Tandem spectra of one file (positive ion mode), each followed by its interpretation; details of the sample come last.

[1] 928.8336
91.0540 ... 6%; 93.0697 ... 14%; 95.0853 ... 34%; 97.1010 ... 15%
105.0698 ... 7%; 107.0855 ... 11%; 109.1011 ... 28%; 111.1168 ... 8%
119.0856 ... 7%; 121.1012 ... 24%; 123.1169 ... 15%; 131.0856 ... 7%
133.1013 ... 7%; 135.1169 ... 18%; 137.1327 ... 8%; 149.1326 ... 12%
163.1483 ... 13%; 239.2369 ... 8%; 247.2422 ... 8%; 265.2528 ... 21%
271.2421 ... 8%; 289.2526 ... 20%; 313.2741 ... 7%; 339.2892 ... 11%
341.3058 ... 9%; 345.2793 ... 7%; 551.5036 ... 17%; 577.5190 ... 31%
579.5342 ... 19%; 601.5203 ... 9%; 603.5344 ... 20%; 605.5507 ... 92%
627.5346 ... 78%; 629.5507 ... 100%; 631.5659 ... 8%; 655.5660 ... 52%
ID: [M+NH4]+ of TG 56:4, C59H106O6 (rule-based lipid annotation). Retention time: 71.7 min.
Peak assignments: 655.5660 C43H75O4+; 631.5659 C41H75O4+; 629.5507 C41H73O4+; 627.5346 C41H71O4+; 605.5507 C39H73O4+; 603.5344 C39H71O4+; 601.5203 C39H69O4+; 579.5342 C37H71O4+; 577.5190 C37H69O4+; 551.5036 C35H67O4+; 345.2793 C23H37O2+; 341.3058 C21H41O3+; 339.2892 C21H39O3+; 313.2741 C19H37O3+; 289.2526 C20H33O+; 271.2421 C20H31+; 265.2528 C18H33O+; 247.2422 C18H31+; 239.2369 C16H31O+; 163.1483 C12H19+; 149.1326 C11H17+; 137.1327 C10H17+; 135.1169 C10H15+; 133.1013 C10H13+; 131.0856 C10H11+; 123.1169 C9H15+; 121.1012 C9H13+; 119.0856 C9H11+; 111.1168 C8H15+; 109.1011 C8H13+; 107.0855 C8H11+; 105.0698 C8H9+; 97.1010 C7H13+; 95.0853 C7H11+; 93.0697 C7H9+; 91.0540 C7H7+

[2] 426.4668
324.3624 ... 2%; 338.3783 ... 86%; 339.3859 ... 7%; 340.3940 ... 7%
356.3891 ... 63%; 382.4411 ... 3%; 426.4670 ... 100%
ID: Ion formula C28H60NO+; adduct and structure open. Likely class: Organonitrogen compounds. (p = 0.98). Retention time: 68.2 min.
Peak assignments: 426.4670 precursor; 356.3891 C23H50NO+ (C5H10 lost); 340.3940 C23H50N+ (C5H10O lost); 338.3783 C23H48N+ (C5H12O lost)

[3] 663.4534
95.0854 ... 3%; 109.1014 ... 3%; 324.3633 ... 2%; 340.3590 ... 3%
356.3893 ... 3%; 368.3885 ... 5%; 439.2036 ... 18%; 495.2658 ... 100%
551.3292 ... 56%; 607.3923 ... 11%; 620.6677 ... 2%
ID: Tris(2,4-di-tert-butylphenyl)phosphate, C42H63O4P, [M+H]+, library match (level 2). SMILES CC(C)(C)c1ccc(OP(=O)(Oc2ccc(C(C)(C)C)cc2C(C)(C)C)Oc2ccc(C(C)(C)C)cc2C(C)(C)C)c(C(C)(C)C)c1. Class: Organic acids and derivatives / Organic phosphoric acids and derivatives. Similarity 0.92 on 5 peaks. Retention time: 69.3 min.
Peak assignments: 607.3923 C38H56O4P+ (C4H8 lost); 551.3292 C34H48O4P+; 495.2658 C30H40O4P+; 439.2036 C26H32O4P+

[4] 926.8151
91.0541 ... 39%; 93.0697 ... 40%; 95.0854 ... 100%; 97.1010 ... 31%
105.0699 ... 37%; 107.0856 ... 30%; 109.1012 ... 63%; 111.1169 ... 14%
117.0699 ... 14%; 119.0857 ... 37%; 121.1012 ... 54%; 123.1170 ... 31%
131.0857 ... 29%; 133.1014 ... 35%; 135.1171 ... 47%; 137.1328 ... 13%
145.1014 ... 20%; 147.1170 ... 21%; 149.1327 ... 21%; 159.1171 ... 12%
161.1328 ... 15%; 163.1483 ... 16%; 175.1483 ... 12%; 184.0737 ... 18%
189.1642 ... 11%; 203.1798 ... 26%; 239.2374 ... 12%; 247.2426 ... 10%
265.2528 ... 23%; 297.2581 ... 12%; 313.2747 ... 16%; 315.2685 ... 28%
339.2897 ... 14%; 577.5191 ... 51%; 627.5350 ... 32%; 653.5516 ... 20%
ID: Lipid: TG 56:5 (C59H104O6, [M+NH4]+). Sum composition; the individual chains are not resolved. Retention time: 71.1 min.
Peak assignments: 653.5516 C43H73O4+; 627.5350 C41H71O4+; 577.5191 C37H69O4+; 339.2897 C21H39O3+; 315.2685 C22H35O+; 313.2747 C19H37O3+; 297.2581 C22H33+; 265.2528 C18H33O+; 247.2426 C18H31+; 239.2374 C16H31O+; 203.1798 C15H23+; 189.1642 C14H21+; 175.1483 C13H19+; 163.1483 C12H19+; 161.1328 C12H17+; 159.1171 C12H15+; 149.1327 C11H17+; 147.1170 C11H15+; 145.1014 C11H13+; 137.1328 C10H17+; 135.1171 C10H15+; 133.1014 C10H13+; 131.0857 C10H11+; 123.1170 C9H15+; 121.1012 C9H13+; 119.0857 C9H11+; 117.0699 C9H9+; 111.1169 C8H15+; 109.1012 C8H13+; 107.0856 C8H11+; 105.0699 C8H9+; 97.1010 C7H13+; 95.0854 C7H11+; 93.0697 C7H9+; 91.0541 C7H7+

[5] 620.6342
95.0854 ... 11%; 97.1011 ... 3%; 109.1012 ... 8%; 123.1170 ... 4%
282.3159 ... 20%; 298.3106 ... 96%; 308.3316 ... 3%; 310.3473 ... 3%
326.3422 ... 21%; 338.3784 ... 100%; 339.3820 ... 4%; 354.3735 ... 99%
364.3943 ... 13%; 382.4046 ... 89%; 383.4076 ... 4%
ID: Ion formula C41H82NO2+; adduct and structure open. (p = 0.97). Retention time: 70.9 min.
Peak assignments: 382.4046 C25H52NO+; 364.3943 C25H50N+; 354.3735 C23H48NO+; 338.3784 C23H48N+; 326.3422 C21H44NO+; 298.3106 C19H40NO+; 282.3159 C19H40N+; 123.1170 C9H15+; 109.1012 C8H13+; 95.0854 C7H11+

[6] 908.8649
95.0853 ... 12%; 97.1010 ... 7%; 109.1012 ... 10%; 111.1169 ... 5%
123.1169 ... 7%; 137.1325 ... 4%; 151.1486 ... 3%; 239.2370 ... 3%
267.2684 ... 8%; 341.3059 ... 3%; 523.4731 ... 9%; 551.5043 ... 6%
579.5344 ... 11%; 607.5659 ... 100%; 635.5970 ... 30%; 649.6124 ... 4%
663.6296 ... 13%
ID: triacylglycerol; TG 54:0; C57H110O6; [M+NH4]+. Only the total of carbons and double bonds is known. Retention time: 73.4 min.
Peak assignments: 663.6296 C43H83O4+; 635.5970 C41H79O4+; 607.5659 C39H75O4+; 579.5344 C37H71O4+; 551.5043 C35H67O4+; 523.4731 C33H63O4+; 267.2684 C18H35O+; 137.1325 C10H17+; 123.1169 C9H15+; 111.1169 C8H15+; 109.1012 C8H13+; 97.1010 C7H13+; 95.0853 C7H11+

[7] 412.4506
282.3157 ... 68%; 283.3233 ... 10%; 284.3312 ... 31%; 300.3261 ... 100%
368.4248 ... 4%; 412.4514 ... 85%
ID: Ion C27H58NO+, likely [M]+ of C27H58NO; structure open. Likely class: Organonitrogen compounds. (p = 0.92). Retention time: 66.8 min.
Peak assignments: 412.4514 precursor; 300.3261 C19H42NO+; 284.3312 C19H42N+; 282.3157 C19H40N+

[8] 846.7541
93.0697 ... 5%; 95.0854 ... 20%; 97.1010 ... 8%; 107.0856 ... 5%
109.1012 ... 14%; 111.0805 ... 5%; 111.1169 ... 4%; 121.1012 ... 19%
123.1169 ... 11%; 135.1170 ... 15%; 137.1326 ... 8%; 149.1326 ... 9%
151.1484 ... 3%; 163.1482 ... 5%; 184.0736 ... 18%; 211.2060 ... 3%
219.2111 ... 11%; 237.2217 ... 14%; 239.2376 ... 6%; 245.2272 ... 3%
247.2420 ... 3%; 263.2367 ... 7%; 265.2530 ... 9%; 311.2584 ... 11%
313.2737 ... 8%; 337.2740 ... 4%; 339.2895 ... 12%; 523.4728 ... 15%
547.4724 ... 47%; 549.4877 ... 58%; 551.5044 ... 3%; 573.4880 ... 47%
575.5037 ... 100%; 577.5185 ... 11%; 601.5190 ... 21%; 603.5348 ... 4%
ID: Lipid: TG 50:3 (C53H96O6, [M+NH4]+). Retention time: 70.0 min.
Peak assignments: 601.5190 C39H69O4+; 577.5185 C37H69O4+; 575.5037 C37H67O4+; 573.4880 C37H65O4+; 549.4877 C35H65O4+; 547.4724 C35H63O4+; 523.4728 C33H63O4+; 339.2895 C21H39O3+; 313.2737 C19H37O3+; 311.2584 C19H35O3+; 265.2530 C18H33O+; 263.2367 C18H31O+; 239.2376 C16H31O+; 237.2217 C16H29O+; 219.2111 C16H27+; 163.1482 C12H19+; 149.1326 C11H17+; 137.1326 C10H17+; 135.1170 C10H15+; 123.1169 C9H15+; 121.1012 C9H13+; 111.1169 C8H15+; 111.0805 C7H11O+; 109.1012 C8H13+; 107.0856 C8H11+; 97.1010 C7H13+; 95.0854 C7H11+; 93.0697 C7H9+

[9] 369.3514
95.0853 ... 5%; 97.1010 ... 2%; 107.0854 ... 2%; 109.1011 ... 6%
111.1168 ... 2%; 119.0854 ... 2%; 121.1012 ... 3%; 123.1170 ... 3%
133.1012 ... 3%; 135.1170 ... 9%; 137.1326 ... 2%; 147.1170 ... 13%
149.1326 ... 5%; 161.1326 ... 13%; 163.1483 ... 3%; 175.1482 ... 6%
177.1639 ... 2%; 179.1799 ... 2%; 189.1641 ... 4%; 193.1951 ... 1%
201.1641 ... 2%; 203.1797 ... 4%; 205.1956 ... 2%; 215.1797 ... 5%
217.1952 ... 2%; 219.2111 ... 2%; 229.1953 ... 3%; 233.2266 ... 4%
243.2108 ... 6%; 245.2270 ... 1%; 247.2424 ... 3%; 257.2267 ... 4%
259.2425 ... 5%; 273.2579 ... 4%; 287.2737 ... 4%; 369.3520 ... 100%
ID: Ion formula C27H45+; adduct and structure open. (p = 1.00). Retention time: 72.3 min.
Peak assignments: 369.3520 precursor; 287.2737 C21H35+ (C6H10 lost); 273.2579 C20H33+ (C7H12 lost); 259.2425 C19H31+; 257.2267 C19H29+; 247.2424 C18H31+; 245.2270 C18H29+; 243.2108 C18H27+; 233.2266 C17H29+; 229.1953 C17H25+; 219.2111 C16H27+; 217.1952 C16H25+; 215.1797 C16H23+; 205.1956 C15H25+; 203.1797 C15H23+; 201.1641 C15H21+; 193.1951 C14H25+; 189.1641 C14H21+; 179.1799 C13H23+; 177.1639 C13H21+; 175.1482 C13H19+; 163.1483 C12H19+; 161.1326 C12H17+; 149.1326 C11H17+; 147.1170 C11H15+; 137.1326 C10H17+; 135.1170 C10H15+; 133.1012 C10H13+; 123.1170 C9H15+; 121.1012 C9H13+; 119.0854 C9H11+; 111.1168 C8H15+; 109.1011 C8H13+; 107.0854 C8H11+; 97.1010 C7H13+; 95.0853 C7H11+

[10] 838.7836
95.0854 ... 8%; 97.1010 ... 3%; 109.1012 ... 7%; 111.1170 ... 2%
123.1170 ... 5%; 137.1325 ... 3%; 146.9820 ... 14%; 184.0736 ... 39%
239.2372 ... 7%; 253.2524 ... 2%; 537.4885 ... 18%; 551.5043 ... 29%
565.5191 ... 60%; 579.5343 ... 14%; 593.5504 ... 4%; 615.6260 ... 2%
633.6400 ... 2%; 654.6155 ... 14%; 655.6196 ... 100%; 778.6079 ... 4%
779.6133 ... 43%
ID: [M+NH4]+ of TG 49:0, C52H100O6 (rule-based lipid annotation). Only the total of carbons and double bonds is known. Retention time: 71.8 min.
Peak assignments: 593.5504 C38H73O4+; 579.5343 C37H71O4+; 565.5191 C36H69O4+; 551.5043 C35H67O4+; 537.4885 C34H65O4+; 239.2372 C16H31O+; 123.1170 C9H15+; 109.1012 C8H13+; 95.0854 C7H11+

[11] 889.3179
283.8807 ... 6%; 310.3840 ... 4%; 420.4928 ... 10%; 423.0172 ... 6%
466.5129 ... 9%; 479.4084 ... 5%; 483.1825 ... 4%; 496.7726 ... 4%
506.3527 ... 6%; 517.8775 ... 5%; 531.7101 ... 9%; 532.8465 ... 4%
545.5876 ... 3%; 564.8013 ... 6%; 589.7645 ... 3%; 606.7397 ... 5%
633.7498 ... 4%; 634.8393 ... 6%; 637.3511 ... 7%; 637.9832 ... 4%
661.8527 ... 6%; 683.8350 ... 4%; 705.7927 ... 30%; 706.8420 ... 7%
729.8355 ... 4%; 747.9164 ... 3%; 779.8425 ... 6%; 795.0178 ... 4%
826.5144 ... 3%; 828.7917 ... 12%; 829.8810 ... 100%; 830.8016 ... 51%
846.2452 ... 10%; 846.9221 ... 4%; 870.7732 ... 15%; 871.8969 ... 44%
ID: Unknown. Retention time: 66.5 min.

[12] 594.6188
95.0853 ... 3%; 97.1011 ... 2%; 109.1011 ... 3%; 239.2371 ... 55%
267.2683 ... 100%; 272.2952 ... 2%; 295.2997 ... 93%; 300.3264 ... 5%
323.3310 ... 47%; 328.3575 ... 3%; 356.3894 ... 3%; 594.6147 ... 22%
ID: Ion C39H80NO2+; neutral C39H79NO2, RDBE 1; structure open. Retention time: 67.0 min.
Peak assignments: 594.6147 precursor; 323.3310 C22H43O+; 300.3264 C19H42NO+; 295.2997 C20H39O+; 267.2683 C18H35O+; 239.2371 C16H31O+

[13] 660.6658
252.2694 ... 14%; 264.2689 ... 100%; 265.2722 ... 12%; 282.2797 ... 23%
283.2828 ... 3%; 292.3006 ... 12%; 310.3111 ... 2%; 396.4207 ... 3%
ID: Fragments are those of a ceramide. Mass fits Cer 18:1;O2/26:0, C44H87NO3, as [M+H-H2O]+. Retention time: 67.1 min.
Peak assignments: 292.3006 C20H38N+; 282.2797 C18H36NO+; 264.2689 C18H34N+; 252.2694 C17H34N+

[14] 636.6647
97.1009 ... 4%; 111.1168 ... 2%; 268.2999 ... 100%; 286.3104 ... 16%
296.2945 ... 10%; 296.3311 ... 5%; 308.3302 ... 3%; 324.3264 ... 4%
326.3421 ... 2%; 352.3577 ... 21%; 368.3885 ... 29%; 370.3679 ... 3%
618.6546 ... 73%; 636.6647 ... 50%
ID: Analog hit: Cer 42:0;O2 | [M+H]+ | delta -15.9949 | -O. 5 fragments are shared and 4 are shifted. Likely C42H85NO2, observed as [M+H]+. The formula is firmer than the structure. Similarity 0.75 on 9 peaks. Retention time: 67.0 min.
Peak assignments: 636.6647 precursor; 618.6546 C42H84NO+ (H2O lost); 368.3885 C24H50NO+; 296.3311 C20H42N+; 286.3104 C18H40NO+; 268.2999 C18H38N+; 111.1168 C8H15+; 97.1009 C7H13+

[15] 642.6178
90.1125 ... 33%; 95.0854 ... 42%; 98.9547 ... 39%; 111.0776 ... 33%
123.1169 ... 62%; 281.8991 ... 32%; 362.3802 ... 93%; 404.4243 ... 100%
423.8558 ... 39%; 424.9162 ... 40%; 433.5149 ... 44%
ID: Ion formula C43H80NO2+; adduct and structure open. (p = 0.97). Retention time: 73.4 min.
Peak assignments: 404.4243 C28H54N+; 362.3802 C25H48N+; 123.1169 C9H15+; 95.0854 C7H11+

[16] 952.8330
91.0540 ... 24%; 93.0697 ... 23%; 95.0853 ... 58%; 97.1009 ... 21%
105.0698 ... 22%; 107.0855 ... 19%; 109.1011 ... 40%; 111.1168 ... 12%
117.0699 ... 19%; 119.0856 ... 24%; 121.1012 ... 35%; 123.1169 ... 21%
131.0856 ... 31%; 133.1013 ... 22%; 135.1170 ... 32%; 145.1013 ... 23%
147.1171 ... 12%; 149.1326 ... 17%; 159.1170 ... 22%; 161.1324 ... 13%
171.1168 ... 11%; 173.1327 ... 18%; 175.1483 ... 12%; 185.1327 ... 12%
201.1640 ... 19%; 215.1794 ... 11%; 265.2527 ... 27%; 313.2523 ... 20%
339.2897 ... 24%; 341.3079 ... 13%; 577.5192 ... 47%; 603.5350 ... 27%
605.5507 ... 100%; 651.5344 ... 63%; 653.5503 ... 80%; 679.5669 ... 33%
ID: [M+NH4]+ of TG 58:6, C61H106O6 (rule-based lipid annotation). Only the total of carbons and double bonds is known. Retention time: 71.3 min.
Peak assignments: 679.5669 C45H75O4+; 653.5503 C43H73O4+; 651.5344 C43H71O4+; 605.5507 C39H73O4+; 603.5350 C39H71O4+; 577.5192 C37H69O4+; 341.3079 C24H39N+•; 339.2897 C21H39O3+; 313.2523 C22H33O+; 265.2527 C18H33O+; 215.1794 C16H23+; 201.1640 C15H21+; 185.1327 C14H17+; 175.1483 C13H19+; 173.1327 C13H17+; 171.1168 C13H15+; 161.1324 C12H17+; 159.1170 C12H15+; 149.1326 C11H17+; 147.1171 C11H15+; 145.1013 C11H13+; 135.1170 C10H15+; 133.1013 C10H13+; 131.0856 C10H11+; 123.1169 C9H15+; 121.1012 C9H13+; 119.0856 C9H11+; 117.0699 C9H9+; 111.1168 C8H15+; 109.1011 C8H13+; 107.0855 C8H11+; 105.0698 C8H9+; 97.1009 C7H13+; 95.0853 C7H11+; 93.0697 C7H9+; 91.0540 C7H7+

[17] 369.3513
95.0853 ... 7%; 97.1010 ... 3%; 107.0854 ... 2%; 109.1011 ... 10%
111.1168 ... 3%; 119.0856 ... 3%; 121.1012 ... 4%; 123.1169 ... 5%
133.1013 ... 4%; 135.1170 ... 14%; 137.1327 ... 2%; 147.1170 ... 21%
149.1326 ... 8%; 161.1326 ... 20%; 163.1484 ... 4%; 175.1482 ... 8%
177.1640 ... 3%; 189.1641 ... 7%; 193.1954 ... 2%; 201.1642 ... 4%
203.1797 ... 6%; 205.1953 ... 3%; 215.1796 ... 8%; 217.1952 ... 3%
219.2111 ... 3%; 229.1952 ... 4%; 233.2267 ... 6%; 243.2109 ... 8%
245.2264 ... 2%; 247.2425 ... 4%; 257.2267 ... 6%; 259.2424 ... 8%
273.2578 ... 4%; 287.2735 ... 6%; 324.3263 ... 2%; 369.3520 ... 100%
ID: Ion formula C27H45+; adduct and structure open. Likely class: Steroids and steroid derivatives. (p = 1.00). Retention time: 71.3 min.
Peak assignments: 369.3520 precursor; 287.2735 C21H35+ (C6H10 lost); 273.2578 C20H33+ (C7H12 lost); 259.2424 C19H31+; 257.2267 C19H29+; 247.2425 C18H31+; 245.2264 C18H29+; 243.2109 C18H27+; 233.2267 C17H29+; 229.1952 C17H25+; 219.2111 C16H27+; 217.1952 C16H25+; 215.1796 C16H23+; 205.1953 C15H25+; 203.1797 C15H23+; 201.1642 C15H21+; 193.1954 C14H25+; 189.1641 C14H21+; 177.1640 C13H21+; 175.1482 C13H19+; 163.1484 C12H19+; 161.1326 C12H17+; 149.1326 C11H17+; 147.1170 C11H15+; 137.1327 C10H17+; 135.1170 C10H15+; 133.1013 C10H13+; 123.1169 C9H15+; 121.1012 C9H13+; 119.0856 C9H11+; 111.1168 C8H15+; 109.1011 C8H13+; 107.0854 C8H11+; 97.1010 C7H13+; 95.0853 C7H11+

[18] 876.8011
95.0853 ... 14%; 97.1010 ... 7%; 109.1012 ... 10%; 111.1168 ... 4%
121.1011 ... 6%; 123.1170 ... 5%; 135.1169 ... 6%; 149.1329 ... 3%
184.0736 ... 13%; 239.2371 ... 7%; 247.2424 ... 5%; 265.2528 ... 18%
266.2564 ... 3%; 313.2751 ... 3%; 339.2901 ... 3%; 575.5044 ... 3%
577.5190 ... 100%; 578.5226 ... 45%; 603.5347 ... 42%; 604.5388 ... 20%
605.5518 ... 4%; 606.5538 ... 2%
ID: triacylglycerol; TG 52:2; C55H102O6; [M+NH4]+. Sum composition; the individual chains are not resolved. Retention time: 71.3 min.
Peak assignments: 603.5347 C39H71O4+; 577.5190 C37H69O4+; 265.2528 C18H33O+; 247.2424 C18H31+; 239.2371 C16H31O+; 135.1169 C10H15+; 123.1170 C9H15+; 121.1011 C9H13+; 109.1012 C8H13+; 97.1010 C7H13+; 95.0853 C7H11+

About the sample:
Organism or sample type: Homo sapiens
Acquired on: LTQ Orbitrap Velos
Time: 0 h
Material: primary lung fibroblasts
Treatment: icMERS-CoV infection
Method: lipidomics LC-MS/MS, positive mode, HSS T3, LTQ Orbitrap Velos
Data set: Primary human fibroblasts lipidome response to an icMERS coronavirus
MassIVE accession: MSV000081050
